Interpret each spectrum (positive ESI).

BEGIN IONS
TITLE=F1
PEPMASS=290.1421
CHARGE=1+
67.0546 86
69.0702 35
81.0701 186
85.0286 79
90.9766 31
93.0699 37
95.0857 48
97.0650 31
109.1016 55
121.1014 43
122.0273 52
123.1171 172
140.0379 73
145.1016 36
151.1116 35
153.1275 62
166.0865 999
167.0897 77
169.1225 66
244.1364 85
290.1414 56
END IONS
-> C13H24NO4S+; most likely C13H23NO4S as [M+H]+. No structure assigned. Likely class: Carboxylic acids and derivatives. Confidence 0.73. RT 207 s.
Assigned peaks: 67.0546 C5H7+; 81.0701 C6H9+; 85.0286 C4H5O2+; 95.0857 C7H11+; 109.1016 C8H13+; 121.1014 C9H13+; 122.0273 C3H8NO2S+; 123.1171 C9H15+; 140.0379 C3H10NO3S+; 153.1275 C10H17O+; 166.0865 C9H12NO2+; 169.1225 C10H17O2+; 244.1364 C12H22NO2S+ (CH2O2 lost); 290.1414 C13H24NO4S+ precursor

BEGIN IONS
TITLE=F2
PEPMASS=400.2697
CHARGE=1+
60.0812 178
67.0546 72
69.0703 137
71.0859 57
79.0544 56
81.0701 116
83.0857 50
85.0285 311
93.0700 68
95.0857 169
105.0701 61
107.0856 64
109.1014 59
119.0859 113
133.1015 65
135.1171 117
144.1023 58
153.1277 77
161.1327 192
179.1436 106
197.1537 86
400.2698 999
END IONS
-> Lipid: CAR 14:2;O2 (C21H37NO6, [M+H]+). RT 210 s.
Assigned peaks: 60.0812 C3H10N+; 67.0546 C5H7+; 69.0703 C5H9+; 71.0859 C5H11+; 79.0544 C6H7+; 81.0701 C6H9+; 83.0857 C6H11+; 85.0285 C4H5O2+; 93.0700 C7H9+; 95.0857 C7H11+; 105.0701 C8H9+; 107.0856 C8H11+; 109.1014 C8H13+; 119.0859 C9H11+; 133.1015 C10H13+; 135.1171 C10H15+; 144.1023 C7H14NO2+; 153.1277 C10H17O+; 161.1327 C12H17+; 179.1436 C12H19O+; 197.1537 C12H21O2+; 400.2698 C21H38NO6+ precursor

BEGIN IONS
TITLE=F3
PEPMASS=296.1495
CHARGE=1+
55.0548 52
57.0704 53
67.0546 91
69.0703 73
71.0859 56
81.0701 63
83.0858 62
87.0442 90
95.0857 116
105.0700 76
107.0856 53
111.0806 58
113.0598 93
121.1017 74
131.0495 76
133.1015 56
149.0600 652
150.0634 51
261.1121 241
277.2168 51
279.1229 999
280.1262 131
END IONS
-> C15H22NO5+; most likely C15H18O5 as [M+NH4]+. No structure assigned. Confidence 0.93. RT 210 s.
Structure candidates for C15H18O5 [M+NH4]+, most likely first: 12% CC(CC(=O)CC(C)c1ccc(C(=O)O)cc1)C(=O)O (in silico); 88% none of these
Assigned peaks: 55.0548 C4H7+; 57.0704 C4H9+; 67.0546 C5H7+; 69.0703 C5H9+; 71.0859 C5H11+; 81.0701 C6H9+; 83.0858 C6H11+; 87.0442 C4H7O2+; 95.0857 C7H11+; 105.0700 C8H9+; 107.0856 C8H11+; 111.0806 C7H11O+; 113.0598 C6H9O2+; 121.1017 C9H13+; 131.0495 C9H7O+; 133.1015 C10H13+; 149.0600 C9H9O2+; 261.1121 C15H17O4+ (H2O + NH3 lost); 279.1229 C15H19O5+ (NH3 lost)

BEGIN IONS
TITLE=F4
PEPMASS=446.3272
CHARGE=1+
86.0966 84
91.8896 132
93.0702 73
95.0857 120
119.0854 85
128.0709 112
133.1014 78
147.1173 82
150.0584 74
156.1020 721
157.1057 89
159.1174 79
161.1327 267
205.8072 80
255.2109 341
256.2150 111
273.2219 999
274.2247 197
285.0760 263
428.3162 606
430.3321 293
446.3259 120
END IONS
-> Ion formula C27H44NO4+; adduct and structure open. Likely class: Steroids and steroid derivatives. Confidence 1.00. RT 211 s.
Assigned peaks: 86.0966 C5H12N+; 93.0702 C7H9+; 95.0857 C7H11+; 119.0854 C9H11+; 128.0709 C6H10NO2+; 133.1014 C10H13+; 147.1173 C11H15+; 156.1020 C8H14NO2+; 159.1174 C12H15+; 161.1327 C12H17+; 255.2109 C19H27+; 273.2219 C19H29O+; 428.3162 C27H42NO3+ (H2O lost); 446.3259 C27H44NO4+ precursor

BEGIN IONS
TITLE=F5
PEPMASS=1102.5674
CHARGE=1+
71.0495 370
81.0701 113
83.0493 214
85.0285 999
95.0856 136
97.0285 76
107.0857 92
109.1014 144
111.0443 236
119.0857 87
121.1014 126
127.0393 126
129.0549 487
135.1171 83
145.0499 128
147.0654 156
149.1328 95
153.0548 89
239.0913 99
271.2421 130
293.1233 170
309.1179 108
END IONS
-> Tentative: Capsianoside ii (C50H84O25, [M+NH4]+), C=CC(C)(CCC=C(C)CCC=C(C)CCC=C(C)COC1OC(C)C(O)C(OC2OC(COC3OC(C)C(O)C(O)C3O)C(O)C(O)C2O)C1O)OC1OC(CO)C(O)C(O)C1OC1OC(CO)C(O)C(O)C1O, or a close isomer. Class: Lipids and lipid-like molecules > Prenol lipids. RT 216 s.
Assigned peaks: 71.0495 C4H7O+; 81.0701 C6H9+; 83.0493 C5H7O+; 85.0285 C4H5O2+; 95.0856 C7H11+; 107.0857 C8H11+; 109.1014 C8H13+; 111.0443 C6H7O2+; 119.0857 C9H11+; 121.1014 C9H13+; 127.0393 C6H7O3+; 129.0549 C6H9O3+; 135.1171 C10H15+; 145.0499 C6H9O4+; 147.0654 C6H11O4+; 149.1328 C11H17+; 153.0548 C8H9O3+; 239.0913 C12H15O5+; 271.2421 C20H31+; 293.1233 C12H21O8+; 309.1179 C12H21O9+

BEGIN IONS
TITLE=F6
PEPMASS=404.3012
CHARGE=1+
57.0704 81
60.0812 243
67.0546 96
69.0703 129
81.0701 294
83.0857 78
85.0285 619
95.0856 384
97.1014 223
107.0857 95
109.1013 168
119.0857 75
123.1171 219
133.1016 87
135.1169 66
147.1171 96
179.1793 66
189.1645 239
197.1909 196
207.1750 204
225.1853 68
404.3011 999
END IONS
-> Level 3: CAR 14:0;O2 | C21H41NO6 | [M+H]+. The places of the oxygens and of any double bond are not determined. RT 218 s.
Assigned peaks: 57.0704 C4H9+; 60.0812 C3H10N+; 67.0546 C5H7+; 69.0703 C5H9+; 81.0701 C6H9+; 83.0857 C6H11+; 85.0285 C4H5O2+; 95.0856 C7H11+; 97.1014 C7H13+; 107.0857 C8H11+; 109.1013 C8H13+; 119.0857 C9H11+; 123.1171 C9H15+; 133.1016 C10H13+; 135.1169 C10H15+; 147.1171 C11H15+; 179.1793 C13H23+; 189.1645 C14H21+; 197.1909 C13H25O+; 207.1750 C14H23O+; 225.1853 C14H25O2+; 404.3011 C21H42NO6+ precursor

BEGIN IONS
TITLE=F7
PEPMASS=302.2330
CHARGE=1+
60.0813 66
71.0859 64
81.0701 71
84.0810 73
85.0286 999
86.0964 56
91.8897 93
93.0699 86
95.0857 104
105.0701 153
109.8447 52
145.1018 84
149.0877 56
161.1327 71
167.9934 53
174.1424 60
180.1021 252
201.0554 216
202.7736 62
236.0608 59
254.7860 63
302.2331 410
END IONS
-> Ion formula C16H32NO4+; adduct and structure open. Likely class: Fatty Acyls. Confidence 0.93. RT 220 s.
Assigned peaks: 60.0813 C3H10N+; 71.0859 C5H11+; 81.0701 C6H9+; 84.0810 C5H10N+; 85.0286 C4H5O2+; 86.0964 C5H12N+; 93.0699 C7H9+; 95.0857 C7H11+; 105.0701 C8H9+; 145.1018 C11H13+; 161.1327 C12H17+; 302.2331 C16H32NO4+ precursor

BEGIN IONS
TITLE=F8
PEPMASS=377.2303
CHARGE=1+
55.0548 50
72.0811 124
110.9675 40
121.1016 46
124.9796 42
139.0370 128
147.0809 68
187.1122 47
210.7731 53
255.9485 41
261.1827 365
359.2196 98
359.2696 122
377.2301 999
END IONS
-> Ion formula C20H34NaO5+; adduct and structure open. Confidence 0.91. RT 222 s.
Structure candidates for C20H34O5 [M+Na]+, most likely first: 11% dinoprost, CCCCCC(O)C=CC1C(O)CC(O)C1CC=CCCCC(=O)O; 3% COC(=O)C(C)C1CCC(C)(CCC2=C(CO)CCCC2(C)C)OO1; 3% 6-beta-Prostaglandin I1, CCCCCC(O)C=CC1C(O)CC2OC(CCCCC(=O)O)CC21; 83% none of these
Assigned peaks: 55.0548 C4H7+; 121.1016 C9H13+; 139.0370 C5H8NaO3+; 147.0809 C10H11O+; 187.1122 C13H15O+; 261.1827 C15H26NaO2+; 359.2196 C20H32NaO4+ (H2O lost); 377.2301 C20H34NaO5+ precursor

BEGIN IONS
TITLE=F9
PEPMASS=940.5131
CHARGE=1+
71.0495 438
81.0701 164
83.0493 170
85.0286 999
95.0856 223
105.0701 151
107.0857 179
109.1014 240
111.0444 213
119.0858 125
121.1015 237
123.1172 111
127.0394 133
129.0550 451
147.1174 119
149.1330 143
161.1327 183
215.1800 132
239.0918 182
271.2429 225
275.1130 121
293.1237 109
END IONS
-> Hexsose-deoxyHexose + Hexsose-deoxyHexose + C20H32, C=CC(C)(CCC=C(C)CCC=C(C)CCC=C(C)COC1OC(COC2OC(C)C(O)C(O)C2O)C(O)C(O)C1O)OC1OC(CO)C(OC2OC(C)C(O)C(O)C2O)C(O)C1O or a close isomer (C44H74O20, [M+NH4]+). Likely class: Prenol lipids. Confidence 0.95. RT 226 s.
Assigned peaks: 71.0495 C4H7O+; 81.0701 C6H9+; 83.0493 C5H7O+; 85.0286 C4H5O2+; 95.0856 C7H11+; 105.0701 C8H9+; 107.0857 C8H11+; 109.1014 C8H13+; 111.0444 C6H7O2+; 119.0858 C9H11+; 121.1015 C9H13+; 123.1172 C9H15+; 127.0394 C6H7O3+; 129.0550 C6H9O3+; 147.1174 C11H15+; 149.1330 C11H17+; 161.1327 C12H17+; 215.1800 C16H23+; 239.0918 C12H15O5+; 271.2429 C20H31+; 275.1130 C12H19O7+; 293.1237 C12H21O8+

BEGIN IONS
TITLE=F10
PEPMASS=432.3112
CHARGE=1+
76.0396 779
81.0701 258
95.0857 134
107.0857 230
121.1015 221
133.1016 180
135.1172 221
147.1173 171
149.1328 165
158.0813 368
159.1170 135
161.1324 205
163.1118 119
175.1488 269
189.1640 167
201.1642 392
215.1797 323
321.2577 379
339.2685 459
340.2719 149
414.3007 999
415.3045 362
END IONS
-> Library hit: Glycoursodeoxycholic acid; C26H43NO5; [M+H-H2O]+; C12CC(O)CCC1(C)C1CCC3(C)C(C(C)CCC(=O)NCC(=O)O)CCC3C1C(O)C2. Class: Steroids and steroid derivatives. RT 237 s.
Assigned peaks: 76.0396 C2H6NO2+; 81.0701 C6H9+; 95.0857 C7H11+; 107.0857 C8H11+; 121.1015 C9H13+; 133.1016 C10H13+; 135.1172 C10H15+; 147.1173 C11H15+; 149.1328 C11H17+; 158.0813 C7H12NO3+ (piece *C(C)CCC(=O)NCC(=O)O); 159.1170 C12H15+; 161.1324 C12H17+; 163.1118 C11H15O+; 175.1488 C13H19+; 189.1640 C14H21+; 201.1642 C15H21+; 215.1797 C16H23+; 321.2577 C24H33+; 339.2685 C24H35O+ (C2H7NO3 lost); 414.3007 C26H40NO3+ (H2O lost)

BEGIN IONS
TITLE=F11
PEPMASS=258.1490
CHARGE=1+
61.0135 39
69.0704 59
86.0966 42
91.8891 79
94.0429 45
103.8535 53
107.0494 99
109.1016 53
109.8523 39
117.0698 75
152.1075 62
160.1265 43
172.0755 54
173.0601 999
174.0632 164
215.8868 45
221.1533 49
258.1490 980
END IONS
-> Ion formula C16H20NO2+; adduct and structure open. Confidence 1.00. RT 238 s.
Assigned peaks: 69.0704 C5H9+; 86.0966 C5H12N+; 107.0494 C7H7O+; 109.1016 C8H13+; 117.0698 C9H9+; 152.1075 C9H14NO+; 172.0755 C11H10NO+ (C5H10O lost); 173.0601 C11H9O2+ (C5H11N lost); 258.1490 C16H20NO2+ precursor

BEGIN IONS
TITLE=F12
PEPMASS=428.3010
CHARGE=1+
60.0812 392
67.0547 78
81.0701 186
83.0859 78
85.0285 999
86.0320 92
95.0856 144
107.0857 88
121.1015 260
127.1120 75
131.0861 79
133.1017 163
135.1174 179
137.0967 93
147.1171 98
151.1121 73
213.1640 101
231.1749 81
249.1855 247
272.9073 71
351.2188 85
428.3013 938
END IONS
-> Fragments are those of a acylcarnitine. Mass fits CAR 16:2;O2, C23H41NO6, as [M+H]+. RT 239 s.
Assigned peaks: 60.0812 C3H10N+; 67.0547 C5H7+; 81.0701 C6H9+; 83.0859 C6H11+; 85.0285 C4H5O2+; 95.0856 C7H11+; 107.0857 C8H11+; 121.1015 C9H13+; 127.1120 C8H15O+; 131.0861 C10H11+; 133.1017 C10H13+; 135.1174 C10H15+; 137.0967 C9H13O+; 147.1171 C11H15+; 151.1121 C10H15O+; 213.1640 C16H21+; 231.1749 C16H23O+; 249.1855 C16H25O2+; 428.3013 C23H42NO6+ precursor

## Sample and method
Source: Homo sapiens
MS platform: Q Exactive
Preparation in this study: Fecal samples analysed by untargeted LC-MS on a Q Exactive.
Clinical group: inflammatory bowel disease
Material: feces
Dataset: IBD Stool Samples Metabolomics
Accession: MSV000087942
